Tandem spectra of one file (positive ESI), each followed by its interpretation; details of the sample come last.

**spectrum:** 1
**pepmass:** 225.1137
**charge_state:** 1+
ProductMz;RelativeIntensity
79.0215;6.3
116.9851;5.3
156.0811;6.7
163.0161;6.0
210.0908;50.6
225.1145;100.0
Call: C13H12N4, seen as [M+H]+; assigned to PHIP, Cn1c(N)nc2ncc(-c3ccccc3)cc21. Class: Imidazopyridines. Estimated probability 0.96. It comes off at 2.9 min.
Candidates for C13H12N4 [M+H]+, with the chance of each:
- PHIP, Cn1c(N)nc2ncc(-c3ccccc3)cc21 (96%)
- other (4%)

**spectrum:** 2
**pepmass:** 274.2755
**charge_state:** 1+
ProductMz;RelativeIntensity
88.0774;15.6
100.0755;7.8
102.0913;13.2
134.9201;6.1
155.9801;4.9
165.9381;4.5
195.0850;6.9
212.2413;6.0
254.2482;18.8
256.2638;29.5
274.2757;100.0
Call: Fragment formulas: 256.2638 C16H34NO+, 102.0913 C5H12NO+, 88.0774 C4H10NO+. Ion C16H36NO2+, likely [M+H]+ of C16H35NO2; structure open. Estimated probability 0.95. It comes off at 4.3 min.
Candidates, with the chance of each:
- Lauryldiethanolamine, CCCCCCCCCCCCN(CCO)CCO as [M+H]+ (46%)
- Palmitic acid, CCCCCCCCCCCCCCCC(=O)O as [M+NH4]+ (9%)
- 3-(tridecylamino)propane-1,2-diol, CCCCCCCCCCCCCNCC(O)CO as [M+H]+ (4%)
- other (41%)

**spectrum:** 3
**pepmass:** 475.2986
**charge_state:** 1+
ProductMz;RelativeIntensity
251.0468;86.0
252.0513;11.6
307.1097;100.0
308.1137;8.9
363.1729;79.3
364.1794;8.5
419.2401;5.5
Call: Ion C28H44O4P+, likely [M+H]+ of C28H43O4P; structure open. Class: Organic phosphoric acids and derivatives. Estimated probability 0.90. It comes off at 5.1 min.
Candidates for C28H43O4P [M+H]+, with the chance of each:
- bis(2,4-ditert-butylphenyl) hydrogen phosphate, CC(C)(C)c1ccc(OP(=O)(O)Oc2ccc(C(C)(C)C)cc2C(C)(C)C)c(C(C)(C)C)c1 (30%)
- bis(2,6-ditert-butylphenyl) hydrogen phosphate, CC(C)(C)c1cccc(C(C)(C)C)c1OP(=O)(O)Oc1c(C(C)(C)C)cccc1C(C)(C)C (7%)
- CC(C)(C)CC(C)(C)c1ccc(OP(=O)(O)Oc2ccc(C(C)(C)CC(C)(C)C)cc2)cc1 (4%)
- bis(3,5-ditert-butylphenyl) hydrogen phosphate, CC(C)(C)c1cc(OP(=O)(O)Oc2cc(C(C)(C)C)cc(C(C)(C)C)c2)cc(C(C)(C)C)c1 (3%)
- other (56%)

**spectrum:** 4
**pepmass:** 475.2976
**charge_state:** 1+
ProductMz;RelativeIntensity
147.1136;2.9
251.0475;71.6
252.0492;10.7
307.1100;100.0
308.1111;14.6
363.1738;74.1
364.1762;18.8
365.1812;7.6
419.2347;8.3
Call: Ion C28H44O4P+, likely [M+H]+ of C28H43O4P; structure open. Class: Organic phosphoric acids and derivatives. Estimated probability 0.90. It comes off at 5.2 min.
Candidates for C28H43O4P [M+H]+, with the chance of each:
- bis(2,4-ditert-butylphenyl) hydrogen phosphate, CC(C)(C)c1ccc(OP(=O)(O)Oc2ccc(C(C)(C)C)cc2C(C)(C)C)c(C(C)(C)C)c1 (30%)
- bis(2,6-ditert-butylphenyl) hydrogen phosphate, CC(C)(C)c1cccc(C(C)(C)C)c1OP(=O)(O)Oc1c(C(C)(C)C)cccc1C(C)(C)C (7%)
- CC(C)(C)CC(C)(C)c1ccc(OP(=O)(O)Oc2ccc(C(C)(C)CC(C)(C)C)cc2)cc1 (4%)
- bis(3,5-ditert-butylphenyl) hydrogen phosphate, CC(C)(C)c1cc(OP(=O)(O)Oc2cc(C(C)(C)C)cc(C(C)(C)C)c2)cc(C(C)(C)C)c1 (3%)
- other (56%)

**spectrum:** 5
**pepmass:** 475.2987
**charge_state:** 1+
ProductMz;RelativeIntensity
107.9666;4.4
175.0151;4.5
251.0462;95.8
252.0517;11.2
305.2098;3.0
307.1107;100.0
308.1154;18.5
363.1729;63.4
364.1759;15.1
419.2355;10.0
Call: Assigned ions: 419.2355 C24H36O4P+, 363.1729 C20H28O4P+, 307.1107 C16H20O4P+. Ion C28H44O4P+, likely [M+H]+ of C28H43O4P; structure open. Class: Organic phosphoric acids and derivatives. Estimated probability 0.90. It comes off at 5.2 min.
Candidates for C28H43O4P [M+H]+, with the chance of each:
- bis(2,4-ditert-butylphenyl) hydrogen phosphate, CC(C)(C)c1ccc(OP(=O)(O)Oc2ccc(C(C)(C)C)cc2C(C)(C)C)c(C(C)(C)C)c1 (30%)
- bis(2,6-ditert-butylphenyl) hydrogen phosphate, CC(C)(C)c1cccc(C(C)(C)C)c1OP(=O)(O)Oc1c(C(C)(C)C)cccc1C(C)(C)C (7%)
- CC(C)(C)CC(C)(C)c1ccc(OP(=O)(O)Oc2ccc(C(C)(C)CC(C)(C)C)cc2)cc1 (4%)
- bis(3,5-ditert-butylphenyl) hydrogen phosphate, CC(C)(C)c1cc(OP(=O)(O)Oc2cc(C(C)(C)C)cc(C(C)(C)C)c2)cc(C(C)(C)C)c1 (3%)
- other (56%)

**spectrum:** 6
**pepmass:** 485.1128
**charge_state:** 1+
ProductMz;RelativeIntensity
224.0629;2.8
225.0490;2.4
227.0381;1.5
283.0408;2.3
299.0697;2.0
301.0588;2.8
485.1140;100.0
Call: Composition C23H21F3N2NaO3S+; not identified further. This ion alone may not settle the call. Estimated probability 0.90. It comes off at 5.7 min.

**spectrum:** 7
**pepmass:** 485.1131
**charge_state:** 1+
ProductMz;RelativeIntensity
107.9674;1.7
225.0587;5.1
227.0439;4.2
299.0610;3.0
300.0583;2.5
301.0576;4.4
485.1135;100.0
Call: Composition C23H21F3N2NaO3S+; not identified further. This ion alone may not settle the call. Estimated probability 0.90. It comes off at 5.8 min.

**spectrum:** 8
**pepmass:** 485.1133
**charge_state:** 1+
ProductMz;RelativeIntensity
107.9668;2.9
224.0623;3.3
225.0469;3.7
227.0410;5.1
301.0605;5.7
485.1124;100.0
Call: Composition C23H21F3N2NaO3S+; not identified further. This ion alone may not settle the call. Estimated probability 0.90. It comes off at 5.8 min.

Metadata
Instrument: impact HD
Run type: standard
Dataset: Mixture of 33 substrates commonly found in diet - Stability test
Tags: chemical standards, food compounds
